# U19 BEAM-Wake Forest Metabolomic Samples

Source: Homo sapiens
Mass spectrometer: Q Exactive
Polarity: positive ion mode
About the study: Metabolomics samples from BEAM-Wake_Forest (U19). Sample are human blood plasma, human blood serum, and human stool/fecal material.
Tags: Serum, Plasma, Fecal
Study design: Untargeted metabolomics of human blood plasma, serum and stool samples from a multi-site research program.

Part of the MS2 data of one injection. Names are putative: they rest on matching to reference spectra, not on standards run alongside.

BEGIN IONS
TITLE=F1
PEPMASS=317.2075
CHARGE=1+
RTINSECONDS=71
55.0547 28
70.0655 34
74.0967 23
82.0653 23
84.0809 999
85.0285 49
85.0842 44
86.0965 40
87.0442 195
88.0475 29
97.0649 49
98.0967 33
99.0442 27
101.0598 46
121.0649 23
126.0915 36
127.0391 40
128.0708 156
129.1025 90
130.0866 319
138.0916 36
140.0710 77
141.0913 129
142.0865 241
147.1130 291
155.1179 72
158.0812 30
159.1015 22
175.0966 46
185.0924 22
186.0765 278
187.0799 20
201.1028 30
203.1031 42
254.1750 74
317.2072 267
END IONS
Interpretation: C15H29N2O5+; most likely C15H28N2O5 as [M+H]+. No structure assigned. Estimated probability 0.77.
Peaks:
  84.0809 C5H10N+
  85.0285 C4H5O2+
  87.0442 C4H7O2+
  97.0649 C6H9O+
  101.0598 C5H9O2+
  127.0391 C6H7O3+
  128.0708 C6H10NO2+
  129.1025 C6H13N2O+
  130.0866 C6H12NO2+
  140.0710 C7H10NO2+
  141.0913 C8H13O2+
  142.0865 C7H12NO2+
  147.1130 C6H15N2O2+
  155.1179 C8H15N2O+
  175.0966 C8H15O4+
  186.0765 C8H12NO4+
  203.1031 C8H15N2O4+
  254.1750 C14H24NO3+ (CH5NO2 lost)
  317.2072 C15H29N2O5+ precursor
Ranked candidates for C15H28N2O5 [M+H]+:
  9-[[(5S)-5-amino-5-carboxypentyl]amino]-9-oxononanoic acid, NC(CCCCNC(=O)CCCCCCCC(=O)O)C(=O)O 13%
  9-[[(1S)-5-amino-1-carboxypentyl]amino]-9-oxononanoic acid, NCCCCC(NC(=O)CCCCCCCC(=O)O)C(=O)O (in silico) 4%
  not listed 83%

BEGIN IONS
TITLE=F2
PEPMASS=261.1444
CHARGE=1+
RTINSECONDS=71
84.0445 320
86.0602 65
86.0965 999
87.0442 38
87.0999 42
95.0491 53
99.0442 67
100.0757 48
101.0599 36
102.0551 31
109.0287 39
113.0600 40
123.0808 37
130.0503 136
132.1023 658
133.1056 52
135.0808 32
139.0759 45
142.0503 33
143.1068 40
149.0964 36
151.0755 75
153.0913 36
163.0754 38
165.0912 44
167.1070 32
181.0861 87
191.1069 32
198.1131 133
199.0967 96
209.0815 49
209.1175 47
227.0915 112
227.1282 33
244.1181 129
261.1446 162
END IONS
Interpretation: Formula C11H20N2O5, ion [M+H]+. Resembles gamma-Glutamylleucine (C(CC(N)C(=O)O)C(=O)NC(CC(C)C)C(=O)O) but not peak for peak; possibly an isomer.
Peaks:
  84.0445 C4H6NO+
  86.0602 C4H8NO+
  86.0965 C5H12N+
  102.0551 C4H8NO2+
  130.0503 C5H8NO3+
  132.1023 C6H14NO2+
  142.0503 C6H8NO3+
  198.1131 C10H16NO3+ (CH5NO2 lost)
  244.1181 C11H18NO5+ (NH3 lost)
  261.1446 C11H21N2O5+ precursor

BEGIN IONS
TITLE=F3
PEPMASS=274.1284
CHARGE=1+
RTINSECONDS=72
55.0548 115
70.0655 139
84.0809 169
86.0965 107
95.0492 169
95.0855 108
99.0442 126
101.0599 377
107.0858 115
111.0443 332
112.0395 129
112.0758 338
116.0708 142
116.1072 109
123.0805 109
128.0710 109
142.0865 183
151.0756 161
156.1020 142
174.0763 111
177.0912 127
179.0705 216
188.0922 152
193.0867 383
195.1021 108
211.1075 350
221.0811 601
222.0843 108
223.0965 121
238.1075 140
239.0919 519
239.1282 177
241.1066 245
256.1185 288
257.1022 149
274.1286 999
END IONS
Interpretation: Ion formula C12H20NO6+; adduct and structure open. Estimated probability 0.98.
Peaks:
  55.0548 C4H7+
  70.0655 C4H8N+
  84.0809 C5H10N+
  86.0965 C5H12N+
  95.0492 C6H7O+
  95.0855 C7H11+
  99.0442 C5H7O2+
  101.0599 C5H9O2+
  107.0858 C8H11+
  111.0443 C6H7O2+
  112.0395 C5H6NO2+
  112.0758 C6H10NO+
  116.0708 C5H10NO2+
  116.1072 C6H14NO+
  123.0805 C8H11O+
  128.0710 C6H10NO2+
  142.0865 C7H12NO2+
  151.0756 C9H11O2+
  156.1020 C8H14NO2+
  174.0763 C7H12NO4+
  177.0912 C11H13O2+ (CH7NO4 lost)
  179.0705 C10H11O3+ (C2H9NO3 lost)
  188.0922 C8H14NO4+ (C4H6O2 lost)
  193.0867 C11H13O3+ (CH7NO3 lost)
  195.1021 C11H15O3+ (CH5NO3 lost)
  221.0811 C12H13O4+ (2 H2O + NH3 lost)
  238.1075 C12H16NO4+ (2 H2O lost)
  239.0919 C12H15O5+ (H2O + NH3 lost)
  256.1185 C12H18NO5+ (H2O lost)
  257.1022 C12H17O6+ (NH3 lost)
  274.1286 C12H20NO6+ precursor

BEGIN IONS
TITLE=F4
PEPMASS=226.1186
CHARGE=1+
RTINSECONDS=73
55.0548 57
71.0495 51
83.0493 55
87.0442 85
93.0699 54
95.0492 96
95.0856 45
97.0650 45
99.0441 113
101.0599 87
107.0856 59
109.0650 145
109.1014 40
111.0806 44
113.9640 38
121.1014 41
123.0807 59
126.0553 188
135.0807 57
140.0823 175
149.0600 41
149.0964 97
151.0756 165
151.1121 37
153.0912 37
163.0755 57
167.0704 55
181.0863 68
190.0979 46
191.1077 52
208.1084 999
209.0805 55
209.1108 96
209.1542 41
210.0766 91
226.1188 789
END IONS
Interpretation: C10H16N3O3+; most likely C10H15N3O3 as [M+H]+. No structure assigned. Estimated probability 0.93.
Peaks:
  55.0548 C4H7+
  71.0495 C4H7O+
  83.0493 C5H7O+
  87.0442 C4H7O2+
  93.0699 C7H9+
  95.0492 C6H7O+
  95.0856 C7H11+
  97.0650 C6H9O+
  99.0441 C5H7O2+
  101.0599 C5H9O2+
  107.0856 C8H11+
  109.0650 C7H9O+
  111.0806 C7H11O+
  121.1014 C9H13+
  123.0807 C8H11O+
  126.0553 C6H8NO2+
  135.0807 C9H11O+ (CH5N3O2 lost)
  140.0823 C6H10N3O+ (C4H6O2 lost)
  149.0600 C9H9O2+ (CH7N3O lost)
  151.0756 C9H11O2+ (CH5N3O lost)
  167.0704 C9H11O3+ (CH5N3 lost)
  190.0979 C10H12N3O+ (2 H2O lost)
  208.1084 C10H14N3O2+ (H2O lost)
  226.1188 C10H16N3O3+ precursor

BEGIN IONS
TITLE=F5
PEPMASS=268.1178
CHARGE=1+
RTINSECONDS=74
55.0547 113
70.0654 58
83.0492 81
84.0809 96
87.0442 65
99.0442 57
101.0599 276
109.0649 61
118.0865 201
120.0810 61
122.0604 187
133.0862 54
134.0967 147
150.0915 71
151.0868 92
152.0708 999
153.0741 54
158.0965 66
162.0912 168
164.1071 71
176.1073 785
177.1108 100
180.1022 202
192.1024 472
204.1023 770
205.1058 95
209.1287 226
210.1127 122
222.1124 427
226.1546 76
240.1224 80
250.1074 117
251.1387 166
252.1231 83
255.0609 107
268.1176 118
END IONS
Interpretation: C13H18NO5+; most likely C13H17NO5 as [M+H]+. No structure assigned. Estimated probability 0.76.
Peaks:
  55.0547 C4H7+
  70.0654 C4H8N+
  83.0492 C5H7O+
  84.0809 C5H10N+
  87.0442 C4H7O2+
  99.0442 C5H7O2+
  101.0599 C5H9O2+
  109.0649 C7H9O+
  118.0865 C5H12NO2+
  120.0810 C8H10N+
  122.0604 C7H8NO+
  133.0862 C6H13O3+
  134.0967 C9H12N+
  150.0915 C9H12NO+
  152.0708 C8H10NO2+
  158.0965 C11H12N+
  162.0912 C10H12NO+
  164.1071 C10H14NO+
  176.1073 C11H14NO+ (C2H4O4 lost)
  180.1022 C10H14NO2+ (C3H4O3 lost)
  192.1024 C11H14NO2+ (C2H4O3 lost)
  204.1023 C12H14NO2+ (CH2O2 + H2O lost)
  210.1127 C11H16NO3+ (C2H2O2 lost)
  222.1124 C12H16NO3+ (CH2O2 lost)
  240.1224 C12H18NO4+ (CO lost)
  250.1074 C13H16NO4+ (H2O lost)
  268.1176 C13H18NO5+ precursor

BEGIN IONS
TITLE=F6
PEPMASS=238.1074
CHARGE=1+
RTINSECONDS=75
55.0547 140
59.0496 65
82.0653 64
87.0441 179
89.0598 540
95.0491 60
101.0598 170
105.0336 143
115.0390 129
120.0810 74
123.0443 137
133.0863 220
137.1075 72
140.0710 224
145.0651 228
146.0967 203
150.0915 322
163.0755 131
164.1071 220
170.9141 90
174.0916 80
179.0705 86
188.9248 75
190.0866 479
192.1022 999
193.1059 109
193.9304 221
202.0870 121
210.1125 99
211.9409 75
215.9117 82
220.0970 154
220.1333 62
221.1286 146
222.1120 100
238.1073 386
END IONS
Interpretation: Ion formula C12H16NO4+; adduct and structure open. Estimated probability 0.99.
Peaks:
  55.0547 C4H7+
  59.0496 C3H7O+
  82.0653 C5H8N+
  87.0441 C4H7O2+
  89.0598 C4H9O2+
  95.0491 C6H7O+
  101.0598 C5H9O2+
  105.0336 C7H5O+
  115.0390 C5H7O3+
  120.0810 C8H10N+
  123.0443 C7H7O2+
  133.0863 C6H13O3+
  140.0710 C7H10NO2+ (C5H6O2 lost)
  145.0651 C10H9O+ (C2H7NO3 lost)
  146.0967 C10H12N+ (C2H4O4 lost)
  150.0915 C9H12NO+ (C3H4O3 lost)
  163.0755 C10H11O2+ (C2H5NO2 lost)
  164.1071 C10H14NO+ (C2H2O3 lost)
  174.0916 C11H12NO+ (CH2O2 + H2O lost)
  179.0705 C10H11O3+ (C2H5NO lost)
  190.0866 C11H12NO2+ (CH4O2 lost)
  192.1022 C11H14NO2+ (CH2O2 lost)
  202.0870 C12H12NO2+ (2 H2O lost)
  210.1125 C11H16NO3+ (CO lost)
  220.0970 C12H14NO3+ (H2O lost)
  238.1073 C12H16NO4+ precursor

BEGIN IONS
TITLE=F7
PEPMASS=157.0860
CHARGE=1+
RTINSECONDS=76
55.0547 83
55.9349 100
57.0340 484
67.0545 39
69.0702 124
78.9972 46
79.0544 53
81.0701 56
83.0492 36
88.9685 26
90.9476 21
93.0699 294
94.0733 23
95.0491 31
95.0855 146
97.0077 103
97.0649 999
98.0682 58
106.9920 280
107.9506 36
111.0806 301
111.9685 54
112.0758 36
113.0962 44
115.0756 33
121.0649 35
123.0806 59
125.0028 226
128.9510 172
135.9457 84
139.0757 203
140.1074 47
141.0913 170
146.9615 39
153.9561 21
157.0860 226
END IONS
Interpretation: Ion formula C8H13O3+; adduct and structure open. Estimated probability 0.99.
Peaks:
  55.0547 C4H7+
  57.0340 C3H5O+
  69.0702 C5H9+ (C3H4O3 lost)
  79.0544 C6H7+ (C2H6O3 lost)
  81.0701 C6H9+ (C2H4O3 lost)
  93.0699 C7H9+ (CH2O2 + H2O lost)
  95.0855 C7H11+ (CH2O3 lost)
  97.0649 C6H9O+ (C2H4O2 lost)
  111.0806 C7H11O+ (CH2O2 lost)
  113.0962 C7H13O+ (CO2 lost)
  139.0757 C8H11O2+ (H2O lost)
  157.0860 C8H13O3+ precursor

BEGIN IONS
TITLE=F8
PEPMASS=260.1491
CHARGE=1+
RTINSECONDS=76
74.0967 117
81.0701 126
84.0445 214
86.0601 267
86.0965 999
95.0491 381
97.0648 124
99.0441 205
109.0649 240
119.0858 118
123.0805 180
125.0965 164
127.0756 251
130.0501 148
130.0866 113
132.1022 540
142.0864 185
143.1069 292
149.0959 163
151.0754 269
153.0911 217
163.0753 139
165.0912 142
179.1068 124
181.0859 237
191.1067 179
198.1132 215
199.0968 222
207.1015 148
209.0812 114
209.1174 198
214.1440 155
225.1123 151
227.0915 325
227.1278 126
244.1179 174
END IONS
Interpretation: C12H22NO5+; most likely C12H21NO5 as [M+H]+. No structure assigned. Estimated probability 0.95.
Peaks:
  74.0967 C4H12N+
  81.0701 C6H9+
  84.0445 C4H6NO+
  86.0601 C4H8NO+
  86.0965 C5H12N+
  95.0491 C6H7O+
  97.0648 C6H9O+
  99.0441 C5H7O2+
  109.0649 C7H9O+
  119.0858 C9H11+
  123.0805 C8H11O+
  125.0965 C8H13O+
  127.0756 C7H11O2+
  130.0501 C5H8NO3+
  130.0866 C6H12NO2+
  132.1022 C6H14NO2+
  142.0864 C7H12NO2+
  143.1069 C8H15O2+
  149.0959 C10H13O+
  151.0754 C9H11O2+
  153.0911 C9H13O2+
  163.0753 C10H11O2+ (C2H11NO3 lost)
  165.0912 C10H13O2+ (C2H9NO3 lost)
  179.1068 C11H15O2+ (CH7NO3 lost)
  181.0859 C10H13O3+ (C2H9NO2 lost)
  198.1132 C10H16NO3+ (C2H6O2 lost)
  199.0968 C10H15O4+ (C2H7NO lost)
  207.1015 C12H15O3+ (2 H2O + NH3 lost)
  214.1440 C11H20NO3+ (CH2O2 lost)
  225.1123 C12H17O4+ (H2O + NH3 lost)
  244.1179 C11H18NO5+ (CH4 lost)

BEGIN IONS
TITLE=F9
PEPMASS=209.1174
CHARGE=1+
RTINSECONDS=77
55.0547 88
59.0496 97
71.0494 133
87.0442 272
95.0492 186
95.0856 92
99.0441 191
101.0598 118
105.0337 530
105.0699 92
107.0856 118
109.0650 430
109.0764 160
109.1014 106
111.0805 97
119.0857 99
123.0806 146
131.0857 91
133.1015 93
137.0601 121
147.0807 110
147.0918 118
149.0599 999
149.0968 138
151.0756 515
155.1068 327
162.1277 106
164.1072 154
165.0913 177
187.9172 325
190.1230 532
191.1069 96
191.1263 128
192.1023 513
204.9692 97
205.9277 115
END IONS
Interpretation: Ion formula C12H17O3+; adduct and structure open. Estimated probability 0.99.
Peaks:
  55.0547 C4H7+
  59.0496 C3H7O+
  71.0494 C4H7O+
  87.0442 C4H7O2+
  95.0492 C6H7O+
  95.0856 C7H11+
  99.0441 C5H7O2+
  101.0598 C5H9O2+
  105.0337 C7H5O+
  105.0699 C8H9+
  107.0856 C8H11+
  109.0650 C7H9O+
  109.1014 C8H13+
  111.0805 C7H11O+ (C5H6O2 lost)
  119.0857 C9H11+ (C3H6O3 lost)
  123.0806 C8H11O+ (C4H6O2 lost)
  131.0857 C10H11+ (C2H6O3 lost)
  133.1015 C10H13+ (C2H4O3 lost)
  137.0601 C8H9O2+ (C4H8O lost)
  147.0807 C10H11O+ (C2H6O2 lost)
  149.0599 C9H9O2+ (C3H8O lost)
  149.0968 C10H13O+ (C2H4O2 lost)
  151.0756 C9H11O2+ (C3H6O lost)
  155.1068 C9H15O2+ (C3H2O lost)
  165.0913 C10H13O2+ (C2H4O lost)
  191.1069 C12H15O2+ (H2O lost)

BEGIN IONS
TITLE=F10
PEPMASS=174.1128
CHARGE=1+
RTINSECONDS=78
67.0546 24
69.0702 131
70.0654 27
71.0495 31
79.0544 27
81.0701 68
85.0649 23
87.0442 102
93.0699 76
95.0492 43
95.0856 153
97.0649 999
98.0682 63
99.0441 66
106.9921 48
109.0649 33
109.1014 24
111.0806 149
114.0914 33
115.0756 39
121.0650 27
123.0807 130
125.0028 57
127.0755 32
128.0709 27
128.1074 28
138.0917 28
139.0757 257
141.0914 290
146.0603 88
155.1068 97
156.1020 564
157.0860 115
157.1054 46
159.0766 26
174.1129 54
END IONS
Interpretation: Ion formula C8H16NO3+; adduct and structure open. Estimated probability 1.00.
Peaks:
  69.0702 C5H9+
  81.0701 C6H9+ (C2H7NO3 lost)
  87.0442 C4H7O2+ (C4H9NO lost)
  93.0699 C7H9+ (CH7NO3 lost)
  95.0492 C6H7O+ (C2H9NO2 lost)
  95.0856 C7H11+ (CH5NO3 lost)
  97.0649 C6H9O+ (C2H7NO2 lost)
  99.0441 C5H7O2+ (C3H9NO lost)
  111.0806 C7H11O+ (CH5NO2 lost)
  139.0757 C8H11O2+ (H2O + NH3 lost)
  156.1020 C8H14NO2+ (H2O lost)
  157.0860 C8H13O3+ (NH3 lost)
  174.1129 C8H16NO3+ precursor

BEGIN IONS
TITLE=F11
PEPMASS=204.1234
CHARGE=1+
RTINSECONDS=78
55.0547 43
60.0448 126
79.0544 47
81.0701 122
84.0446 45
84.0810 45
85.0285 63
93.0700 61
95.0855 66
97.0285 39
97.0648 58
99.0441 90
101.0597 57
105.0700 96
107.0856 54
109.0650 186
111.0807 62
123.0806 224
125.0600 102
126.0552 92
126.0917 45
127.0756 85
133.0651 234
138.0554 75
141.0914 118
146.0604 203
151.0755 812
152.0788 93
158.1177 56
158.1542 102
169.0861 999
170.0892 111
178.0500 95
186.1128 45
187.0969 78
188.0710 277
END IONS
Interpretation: Ion formula C9H18NO4+; adduct and structure open. Estimated probability 1.00.
Peaks:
  55.0547 C4H7+
  79.0544 C6H7+
  81.0701 C6H9+
  85.0285 C4H5O2+
  93.0700 C7H9+
  95.0855 C7H11+
  97.0648 C6H9O+
  99.0441 C5H7O2+
  101.0597 C5H9O2+
  105.0700 C8H9+ (CH9NO4 lost)
  107.0856 C8H11+ (CH7NO4 lost)
  109.0650 C7H9O+ (C2H9NO3 lost)
  111.0807 C7H11O+ (C2H7NO3 lost)
  123.0806 C8H11O+ (CH7NO3 lost)
  125.0600 C7H9O2+ (C2H9NO2 lost)
  127.0756 C7H11O2+ (C2H7NO2 lost)
  133.0651 C9H9O+ (H9NO3 lost)
  141.0914 C8H13O2+ (CH5NO2 lost)
  151.0755 C9H11O2+ (2 H2O + NH3 lost)
  158.1177 C8H16NO2+ (CH2O2 lost)
  169.0861 C9H13O3+ (H2O + NH3 lost)
  186.1128 C9H16NO3+ (H2O lost)
  187.0969 C9H15O4+ (NH3 lost)

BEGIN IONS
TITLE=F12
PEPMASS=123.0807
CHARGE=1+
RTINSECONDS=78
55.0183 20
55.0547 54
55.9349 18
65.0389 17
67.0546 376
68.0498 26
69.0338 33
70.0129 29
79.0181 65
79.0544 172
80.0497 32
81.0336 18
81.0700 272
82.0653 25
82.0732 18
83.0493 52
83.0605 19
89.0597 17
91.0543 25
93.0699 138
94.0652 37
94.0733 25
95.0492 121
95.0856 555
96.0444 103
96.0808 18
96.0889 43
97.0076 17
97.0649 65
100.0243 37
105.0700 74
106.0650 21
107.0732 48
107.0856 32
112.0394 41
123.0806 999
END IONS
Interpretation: Ion formula C8H11O+; adduct and structure open. Estimated probability 1.00. Co-elutes with F8, which gives this ion as a fragment: possibly formed in the source.
Peaks:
  55.0547 C4H7+ (C4H4O lost)
  67.0546 C5H7+ (C3H4O lost)
  69.0338 C4H5O+ (C4H6 lost)
  79.0181 C5H3O+ (C3H8 lost)
  79.0544 C6H7+ (C2H4O lost)
  81.0700 C6H9+ (C2H2O lost)
  83.0493 C5H7O+ (C3H4 lost)
  91.0543 C7H7+ (CH4O lost)
  93.0699 C7H9+ (CH2O lost)
  95.0492 C6H7O+ (C2H4 lost)
  95.0856 C7H11+ (CO lost)
  97.0649 C6H9O+ (C2H2 lost)
  105.0700 C8H9+ (H2O lost)
  123.0806 C8H11O+ precursor

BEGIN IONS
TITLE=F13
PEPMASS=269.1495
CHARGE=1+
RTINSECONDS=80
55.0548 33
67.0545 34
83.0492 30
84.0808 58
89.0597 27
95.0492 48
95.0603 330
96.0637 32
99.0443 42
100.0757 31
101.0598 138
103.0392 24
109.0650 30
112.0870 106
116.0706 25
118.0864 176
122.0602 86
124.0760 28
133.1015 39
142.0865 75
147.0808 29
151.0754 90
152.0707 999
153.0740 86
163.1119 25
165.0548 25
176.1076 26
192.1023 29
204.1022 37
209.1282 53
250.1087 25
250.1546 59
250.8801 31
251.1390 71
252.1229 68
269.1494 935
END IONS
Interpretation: C13H21N2O4+; most likely C13H20N2O4 as [M+H]+. No structure assigned. Estimated probability 0.73.
Peaks:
  84.0808 C5H10N+
  95.0492 C6H7O+
  95.0603 C5H7N2+
  99.0443 C5H7O2+
  101.0598 C5H9O2+
  118.0864 C5H12NO2+
  122.0602 C7H8NO+
  142.0865 C7H12NO2+
  151.0754 C9H11O2+
  152.0707 C8H10NO2+
  209.1282 C11H17N2O2+ (C2H4O2 lost)
  251.1390 C13H19N2O3+ (H2O lost)
  252.1229 C13H18NO4+ (NH3 lost)
  269.1494 C13H21N2O4+ precursor
Ranked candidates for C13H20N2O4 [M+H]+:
  Cc1ncc(CO)c(CNC(C(=O)O)C(C)C)c1O 39%
  not listed 61%

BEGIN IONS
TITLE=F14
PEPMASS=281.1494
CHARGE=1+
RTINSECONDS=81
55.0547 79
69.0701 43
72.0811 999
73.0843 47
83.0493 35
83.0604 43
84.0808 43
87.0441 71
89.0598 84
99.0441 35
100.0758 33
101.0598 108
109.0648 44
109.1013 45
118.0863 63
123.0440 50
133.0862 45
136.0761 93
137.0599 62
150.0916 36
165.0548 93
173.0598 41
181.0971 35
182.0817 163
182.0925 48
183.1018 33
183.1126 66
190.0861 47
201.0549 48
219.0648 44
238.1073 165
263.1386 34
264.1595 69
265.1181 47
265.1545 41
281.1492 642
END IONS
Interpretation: Ion formula C14H21N2O4+; adduct and structure open. Likely class: Carboxylic acids and derivatives. Estimated probability 1.00.
Peaks:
  55.0547 C4H7+
  69.0701 C5H9+
  72.0811 C4H10N+
  83.0604 C4H7N2+
  84.0808 C5H10N+
  87.0441 C4H7O2+
  101.0598 C5H9O2+
  109.0648 C7H9O+
  109.1013 C8H13+
  118.0863 C5H12NO2+
  123.0440 C7H7O2+
  136.0761 C8H10NO+
  137.0599 C8H9O2+
  165.0548 C9H9O3+
  173.0598 C11H9O2+
  182.0817 C9H12NO3+ (C5H9NO lost)
  183.1126 C9H15N2O2+ (C5H6O2 lost)
  190.0861 C11H12NO2+ (C3H9NO2 lost)
  238.1073 C12H16NO4+ (C2H5N lost)
  265.1181 C13H17N2O4+ (CH4 lost)
  281.1492 C14H21N2O4+ precursor

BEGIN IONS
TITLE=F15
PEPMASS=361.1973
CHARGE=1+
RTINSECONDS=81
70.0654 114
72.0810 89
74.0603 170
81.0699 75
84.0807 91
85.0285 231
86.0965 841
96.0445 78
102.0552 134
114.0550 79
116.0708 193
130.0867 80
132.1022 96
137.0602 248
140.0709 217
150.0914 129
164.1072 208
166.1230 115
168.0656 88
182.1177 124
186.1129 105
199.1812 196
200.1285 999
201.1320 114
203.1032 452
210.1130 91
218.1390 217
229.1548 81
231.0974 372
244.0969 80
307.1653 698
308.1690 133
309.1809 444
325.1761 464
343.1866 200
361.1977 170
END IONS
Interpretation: C16H29N2O7+; most likely C16H28N2O7 as [M+H]+. No structure assigned. Estimated probability 0.80.
Peaks:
  70.0654 C4H8N+
  72.0810 C4H10N+
  74.0603 C3H8NO+
  81.0699 C6H9+
  84.0807 C5H10N+
  85.0285 C4H5O2+
  86.0965 C5H12N+
  96.0445 C5H6NO+
  102.0552 C4H8NO2+
  114.0550 C5H8NO2+
  116.0708 C5H10NO2+
  130.0867 C6H12NO2+
  132.1022 C6H14NO2+
  137.0602 C8H9O2+
  140.0709 C7H10NO2+
  150.0914 C9H12NO+
  164.1072 C10H14NO+
  166.1230 C10H16NO+
  168.0656 C8H10NO3+
  182.1177 C10H16NO2+
  186.1129 C9H16NO3+
  199.1812 C11H23N2O+
  200.1285 C10H18NO3+
  203.1032 C8H15N2O4+
  210.1130 C11H16NO3+
  218.1390 C10H20NO4+
  229.1548 C11H21N2O3+
  231.0974 C9H15N2O5+
  244.0969 C14H14NO3+
  307.1653 C16H23N2O4+ (3 H2O lost)
  325.1761 C16H25N2O5+ (2 H2O lost)
  343.1866 C16H27N2O6+ (H2O lost)
  361.1977 C16H29N2O7+ precursor

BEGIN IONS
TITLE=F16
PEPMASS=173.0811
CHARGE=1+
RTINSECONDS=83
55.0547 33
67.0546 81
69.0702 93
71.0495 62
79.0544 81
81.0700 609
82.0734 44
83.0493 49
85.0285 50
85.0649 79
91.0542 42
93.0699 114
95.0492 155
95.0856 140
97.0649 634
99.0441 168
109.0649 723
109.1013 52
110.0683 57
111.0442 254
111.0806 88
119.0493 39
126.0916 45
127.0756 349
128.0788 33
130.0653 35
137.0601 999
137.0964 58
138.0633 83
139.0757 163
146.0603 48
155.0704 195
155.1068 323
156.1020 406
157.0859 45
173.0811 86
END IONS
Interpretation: Ion formula C8H13O4+; adduct and structure open. Estimated probability 0.95.
Peaks:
  67.0546 C5H7+
  69.0702 C5H9+
  71.0495 C4H7O+
  79.0544 C6H7+ (C2H6O4 lost)
  81.0700 C6H9+ (C2H4O4 lost)
  83.0493 C5H7O+ (C3H6O3 lost)
  85.0285 C4H5O2+ (C4H8O2 lost)
  85.0649 C5H9O+ (C3H4O3 lost)
  91.0542 C7H7+ (CH6O4 lost)
  93.0699 C7H9+ (CH4O4 lost)
  95.0492 C6H7O+ (C2H6O3 lost)
  95.0856 C7H11+ (CH2O4 lost)
  97.0649 C6H9O+ (C2H4O3 lost)
  99.0441 C5H7O2+ (C3H6O2 lost)
  109.0649 C7H9O+ (CH2O2 + H2O lost)
  111.0442 C6H7O2+ (C2H6O2 lost)
  111.0806 C7H11O+ (CH2O3 lost)
  127.0756 C7H11O2+ (CH2O2 lost)
  137.0601 C8H9O2+ (2 H2O lost)
  155.0704 C8H11O3+ (H2O lost)
  173.0811 C8H13O4+ precursor

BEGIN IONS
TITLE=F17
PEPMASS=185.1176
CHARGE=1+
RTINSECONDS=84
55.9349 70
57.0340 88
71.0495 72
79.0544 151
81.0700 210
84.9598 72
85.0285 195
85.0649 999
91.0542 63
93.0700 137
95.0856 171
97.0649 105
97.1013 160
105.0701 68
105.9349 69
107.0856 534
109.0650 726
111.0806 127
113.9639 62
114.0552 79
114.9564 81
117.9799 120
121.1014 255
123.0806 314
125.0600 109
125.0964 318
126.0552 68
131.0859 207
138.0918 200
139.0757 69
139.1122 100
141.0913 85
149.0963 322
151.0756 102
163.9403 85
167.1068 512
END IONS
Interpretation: Ion formula C10H17O3+; adduct and structure open. Estimated probability 0.99.
Peaks:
  57.0340 C3H5O+
  71.0495 C4H7O+
  79.0544 C6H7+
  81.0700 C6H9+
  85.0285 C4H5O2+
  85.0649 C5H9O+
  91.0542 C7H7+ (C3H10O3 lost)
  93.0700 C7H9+ (C3H8O3 lost)
  95.0856 C7H11+ (C3H6O3 lost)
  97.0649 C6H9O+ (C4H8O2 lost)
  97.1013 C7H13+ (C3H4O3 lost)
  105.0701 C8H9+ (C2H8O3 lost)
  107.0856 C8H11+ (C2H6O3 lost)
  109.0650 C7H9O+ (C3H8O2 lost)
  111.0806 C7H11O+ (C3H6O2 lost)
  121.1014 C9H13+ (CH2O2 + H2O lost)
  123.0806 C8H11O+ (C2H6O2 lost)
  125.0600 C7H9O2+ (C3H8O lost)
  125.0964 C8H13O+ (C2H4O2 lost)
  131.0859 C10H11+ (3 H2O lost)
  139.0757 C8H11O2+ (C2H6O lost)
  139.1122 C9H15O+ (CH2O2 lost)
  141.0913 C8H13O2+ (C2H4O lost)
  149.0963 C10H13O+ (2 H2O lost)
  151.0756 C9H11O2+ (CH6O lost)
  167.1068 C10H15O2+ (H2O lost)

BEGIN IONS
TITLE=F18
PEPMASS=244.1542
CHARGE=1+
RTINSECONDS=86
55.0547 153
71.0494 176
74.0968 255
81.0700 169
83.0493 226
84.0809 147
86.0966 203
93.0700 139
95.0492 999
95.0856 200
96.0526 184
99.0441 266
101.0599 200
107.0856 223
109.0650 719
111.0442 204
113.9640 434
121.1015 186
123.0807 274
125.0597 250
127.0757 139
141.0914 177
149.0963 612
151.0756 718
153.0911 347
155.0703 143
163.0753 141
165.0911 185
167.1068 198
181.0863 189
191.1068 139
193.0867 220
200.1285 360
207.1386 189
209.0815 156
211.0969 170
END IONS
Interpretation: Ion formula C12H22NO4+; adduct and structure open. Estimated probability 1.00.
Peaks:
  55.0547 C4H7+
  71.0494 C4H7O+
  81.0700 C6H9+
  83.0493 C5H7O+
  93.0700 C7H9+
  95.0492 C6H7O+
  95.0856 C7H11+
  99.0441 C5H7O2+
  101.0599 C5H9O2+
  107.0856 C8H11+
  109.0650 C7H9O+
  111.0442 C6H7O2+
  121.1015 C9H13+
  123.0807 C8H11O+
  125.0597 C7H9O2+
  127.0757 C7H11O2+
  141.0914 C8H13O2+
  149.0963 C10H13O+ (C2H9NO3 lost)
  151.0756 C9H11O2+ (C3H11NO2 lost)
  153.0911 C9H13O2+ (C3H9NO2 lost)
  155.0703 C8H11O3+ (C4H11NO lost)
  163.0753 C10H11O2+ (C2H11NO2 lost)
  165.0911 C10H13O2+ (C2H9NO2 lost)
  167.1068 C10H15O2+ (C2H7NO2 lost)
  181.0863 C10H13O3+ (C2H9NO lost)
  191.1068 C12H15O2+ (2 H2O + NH3 lost)
  200.1285 C10H18NO3+ (C2H4O lost)
